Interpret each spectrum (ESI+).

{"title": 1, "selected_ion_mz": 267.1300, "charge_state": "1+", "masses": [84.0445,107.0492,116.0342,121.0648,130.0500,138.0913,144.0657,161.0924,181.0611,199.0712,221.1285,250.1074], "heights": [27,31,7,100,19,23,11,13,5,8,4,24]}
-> Best formula C8H18N4O6 as [M+H]+; not identified further. RT 0.7 min.
Peak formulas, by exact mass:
- 84.0445 = C4H6NO+
- 116.0342 = C4H6NO3+
- 130.0500 = C5H8NO3+
- 144.0657 = C6H10NO3+
- 161.0924 = C6H13N2O3+

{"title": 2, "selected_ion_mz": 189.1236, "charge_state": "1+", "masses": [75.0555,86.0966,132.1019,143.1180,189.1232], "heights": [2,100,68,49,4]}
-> C8H17N2O3+; most likely C8H16N2O3 as [M+H]+. No structure assigned. RT 0.7 min.
Peak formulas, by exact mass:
- 86.0966 = C5H12N+
- 132.1019 = C6H14NO2+ loss of C2H3NO
- 143.1180 = C7H15N2O+ loss of CH2O2
- 189.1232 = precursor
Structure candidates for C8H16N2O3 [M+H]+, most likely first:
- Gly-Ile, CCC(C)C(NC(=O)CN)C(=O)O (0.16)
- Gly-Leu, CC(C)CC(NC(=O)CN)C(=O)O (0.12)
- other (0.72)

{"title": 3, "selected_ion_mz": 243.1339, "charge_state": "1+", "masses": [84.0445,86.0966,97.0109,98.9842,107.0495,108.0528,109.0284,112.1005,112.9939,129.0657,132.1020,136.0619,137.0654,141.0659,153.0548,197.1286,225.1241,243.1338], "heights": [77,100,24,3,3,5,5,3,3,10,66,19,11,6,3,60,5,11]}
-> Ion formula C11H19N2O4+; adduct and structure open. RT 0.7 min.
Peak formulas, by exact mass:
- 84.0445 = C4H6NO+
- 86.0966 = C5H12N+
- 109.0284 = C6H5O2+
- 129.0657 = C5H9N2O2+
- 132.1020 = C6H14NO2+
- 141.0659 = C6H9N2O2+
- 197.1286 = C10H17N2O2+ loss of CH2O2
- 225.1241 = C11H17N2O3+ loss of H2O
- 243.1338 = precursor

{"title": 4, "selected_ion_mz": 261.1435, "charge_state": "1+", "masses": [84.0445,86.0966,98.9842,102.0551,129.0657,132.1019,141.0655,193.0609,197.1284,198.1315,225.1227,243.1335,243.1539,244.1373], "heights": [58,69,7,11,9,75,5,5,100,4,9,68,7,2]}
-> C11H21N2O5+; most likely C11H20N2O5 as [M+H]+. No structure assigned. RT 0.7 min.
Peak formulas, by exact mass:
- 84.0445 = C4H6NO+
- 86.0966 = C5H12N+
- 102.0551 = C4H8NO2+
- 129.0657 = C5H9N2O2+
- 132.1019 = C6H14NO2+
- 141.0655 = C6H9N2O2+
- 197.1284 = C10H17N2O2+ loss of CH2O2 + H2O
- 225.1227 = C11H17N2O3+ loss of 2 H2O
- 243.1335 = C11H19N2O4+ loss of H2O
Structure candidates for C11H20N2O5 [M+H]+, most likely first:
- glutamylisoleucine, CCC(C)C(NC(=O)C(N)CCC(=O)O)C(=O)O (0.43)
- Glu-Leu, CC(C)CC(NC(=O)C(N)CCC(=O)O)C(=O)O (0.03)
- gamma-Glu-Ile, CCC(C)C(NC(=O)CCC(N)C(=O)O)C(=O)O (0.03)
- other (0.51)

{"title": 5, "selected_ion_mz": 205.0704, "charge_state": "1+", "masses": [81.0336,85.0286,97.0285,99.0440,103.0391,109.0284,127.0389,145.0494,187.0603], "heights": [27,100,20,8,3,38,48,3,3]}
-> Ion formula C8H13O6+; adduct and structure open. RT 0.8 min.
Peak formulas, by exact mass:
- 81.0336 = C5H5O+
- 85.0286 = C4H5O2+
- 97.0285 = C5H5O2+
- 99.0440 = C5H7O2+
- 109.0284 = C6H5O2+ loss of C2H8O4
- 127.0389 = C6H7O3+ loss of C2H6O3

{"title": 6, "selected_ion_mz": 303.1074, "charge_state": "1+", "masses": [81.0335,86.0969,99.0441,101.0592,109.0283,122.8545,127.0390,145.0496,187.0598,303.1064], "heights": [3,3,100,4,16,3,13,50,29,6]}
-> Ion formula C13H19O8+; adduct and structure open. RT 0.9 min.
Peak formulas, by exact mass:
- 99.0441 = C5H7O2+
- 109.0283 = C6H5O2+
- 127.0390 = C6H7O3+
- 145.0496 = C6H9O4+
- 187.0598 = C8H11O5+
- 303.1064 = precursor

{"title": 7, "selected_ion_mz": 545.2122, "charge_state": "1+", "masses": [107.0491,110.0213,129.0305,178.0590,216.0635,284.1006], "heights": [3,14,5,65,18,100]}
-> No annotation. RT 1.0 min.

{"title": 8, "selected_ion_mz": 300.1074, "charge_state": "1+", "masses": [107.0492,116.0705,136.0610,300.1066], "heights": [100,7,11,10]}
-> Ion formula C13H18NO7+; adduct and structure open. RT 1.1 min.
Peak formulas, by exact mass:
- 107.0492 = C7H7O+
- 116.0705 = C5H10NO2+
- 136.0610 = C4H10NO4+
- 300.1066 = precursor

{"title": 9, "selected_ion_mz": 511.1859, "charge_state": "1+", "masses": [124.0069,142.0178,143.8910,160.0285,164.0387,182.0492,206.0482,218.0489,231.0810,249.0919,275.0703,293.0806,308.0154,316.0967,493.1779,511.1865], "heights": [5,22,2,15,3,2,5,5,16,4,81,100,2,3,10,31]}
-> No confident match or formula. RT 1.2 min.

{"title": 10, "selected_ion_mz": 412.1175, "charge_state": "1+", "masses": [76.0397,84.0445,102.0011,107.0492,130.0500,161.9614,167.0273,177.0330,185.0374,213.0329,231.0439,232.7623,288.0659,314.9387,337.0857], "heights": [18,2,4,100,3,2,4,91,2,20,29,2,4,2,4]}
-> Ion formula C17H22N3O7S+; adduct and structure open. Likely class: Carboxylic acids and derivatives. RT 1.2 min.
Peak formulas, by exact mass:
- 76.0397 = C2H6NO2+
- 107.0492 = C7H7O+
- 167.0273 = C7H7N2OS+
- 337.0857 = C15H17N2O5S+ loss of C2H5NO2

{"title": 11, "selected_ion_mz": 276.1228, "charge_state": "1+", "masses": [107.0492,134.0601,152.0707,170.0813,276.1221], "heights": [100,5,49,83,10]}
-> C15H18NO4+; most likely C15H17NO4 as [M+H]+. No structure assigned. RT 1.3 min.
Peak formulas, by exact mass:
- 107.0492 = C7H7O+
- 134.0601 = C8H8NO+
- 152.0707 = C8H10NO2+
- 170.0813 = C8H12NO3+
- 276.1221 = precursor

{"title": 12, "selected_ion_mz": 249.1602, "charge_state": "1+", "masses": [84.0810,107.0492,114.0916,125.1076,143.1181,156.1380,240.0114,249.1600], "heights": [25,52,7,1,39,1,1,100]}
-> Ion formula C14H21N2O2+; adduct and structure open. RT 1.6 min.
Peak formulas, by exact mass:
- 84.0810 = C5H10N+
- 107.0492 = C7H7O+
- 114.0916 = C6H12NO+
- 143.1181 = C7H15N2O+
- 249.1600 = precursor

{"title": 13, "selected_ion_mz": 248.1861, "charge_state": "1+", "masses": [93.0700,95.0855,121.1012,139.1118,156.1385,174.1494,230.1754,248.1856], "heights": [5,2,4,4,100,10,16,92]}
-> C12H26NO4+; most likely C12H25NO4 as [M+H]+. No structure assigned. RT 1.8 min.
Peak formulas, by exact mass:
- 93.0700 = C7H9+
- 156.1385 = C9H18NO+ loss of C3H8O3
- 174.1494 = C9H20NO2+ loss of C3H6O2
- 230.1754 = C12H24NO3+ loss of H2O
- 248.1856 = precursor
Structure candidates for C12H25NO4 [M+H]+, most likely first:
- NCCCCCCCCC(=O)OCC(O)CO (in silico) (0.18)
- other (0.82)

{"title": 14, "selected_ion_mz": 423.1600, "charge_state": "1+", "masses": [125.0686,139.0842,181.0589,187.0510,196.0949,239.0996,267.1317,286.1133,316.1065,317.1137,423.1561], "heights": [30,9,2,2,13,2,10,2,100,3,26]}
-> Not annotated. RT 1.8 min.

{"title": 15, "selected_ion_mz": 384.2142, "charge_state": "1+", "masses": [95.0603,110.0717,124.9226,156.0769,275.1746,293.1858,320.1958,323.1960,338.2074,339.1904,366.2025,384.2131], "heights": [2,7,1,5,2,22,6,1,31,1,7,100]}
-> C18H30N3O6+; most likely C18H29N3O6 as [M+H]+. No structure assigned. Likely class: Carboxylic acids and derivatives. RT 1.9 min.
Peak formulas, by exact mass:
- 95.0603 = C5H7N2+
- 110.0717 = C5H8N3+
- 156.0769 = C6H10N3O2+
- 275.1746 = C16H23N2O2+
- 293.1858 = C16H25N2O3+ loss of C2H5NO3
- 320.1958 = C17H26N3O3+ loss of CH2O2 + H2O
- 338.2074 = C17H28N3O4+ loss of CH2O2
- 339.1904 = C17H27N2O5+ loss of CH3NO
- 366.2025 = C18H28N3O5+ loss of H2O
- 384.2131 = precursor

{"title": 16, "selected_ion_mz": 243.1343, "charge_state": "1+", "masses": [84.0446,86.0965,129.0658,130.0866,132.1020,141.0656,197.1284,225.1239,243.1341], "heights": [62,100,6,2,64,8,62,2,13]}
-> C11H19N2O4+; most likely C11H18N2O4 as [M+H]+. No structure assigned. Likely class: Carboxylic acids and derivatives. RT 2.0 min.
Peak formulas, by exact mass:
- 84.0446 = C4H6NO+
- 86.0965 = C5H12N+
- 129.0658 = C5H9N2O2+
- 132.1020 = C6H14NO2+
- 141.0656 = C6H9N2O2+
- 197.1284 = C10H17N2O2+ loss of CH2O2
- 243.1341 = precursor
Structure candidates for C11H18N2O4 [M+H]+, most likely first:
- 3-(5-butan-2-yl-3,6-dioxopiperazin-2-yl)propanoic acid, CCC(C)C1NC(=O)C(CCC(=O)O)NC1=O (0.05)
- PyroglutamylIsoleucine, CCC(C)C(NC(=O)C1CCC(=O)N1)C(=O)O (0.05)
- Pyroglutamylleucine, CC(C)CC(NC(=O)C1CCC(=O)N1)C(=O)O (0.05)
- other (0.85)

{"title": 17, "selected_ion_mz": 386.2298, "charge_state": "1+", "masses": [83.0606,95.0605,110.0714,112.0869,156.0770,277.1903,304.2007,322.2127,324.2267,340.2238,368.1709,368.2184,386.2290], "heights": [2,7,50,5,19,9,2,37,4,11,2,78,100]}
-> C18H32N3O6+; most likely C18H31N3O6 as [M+H]+. No structure assigned. RT 2.0 min.
Peak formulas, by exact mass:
- 95.0605 = C5H7N2+
- 110.0714 = C5H8N3+
- 112.0869 = C5H10N3+
- 156.0770 = C6H10N3O2+
- 277.1903 = C16H25N2O2+
- 322.2127 = C17H28N3O3+ loss of CH2O2 + H2O
- 340.2238 = C17H30N3O4+ loss of CH2O2
- 368.2184 = C18H30N3O5+ loss of H2O
- 386.2290 = precursor

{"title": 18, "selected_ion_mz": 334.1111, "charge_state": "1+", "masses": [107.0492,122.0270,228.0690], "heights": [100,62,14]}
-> C17H20NO4S+; most likely C17H19NO4S as [M+H]+. No structure assigned. Likely class: Carboxylic acids and derivatives. RT 2.0 min.
Peak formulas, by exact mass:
- 107.0492 = C7H7O+
- 122.0270 = C3H8NO2S+
- 228.0690 = C10H14NO3S+

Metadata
Sample origin: Cucumis melo
Acquired on: Q Exactive
Run details: material: root, middle section; time: 5 days
Study: bacterized roots
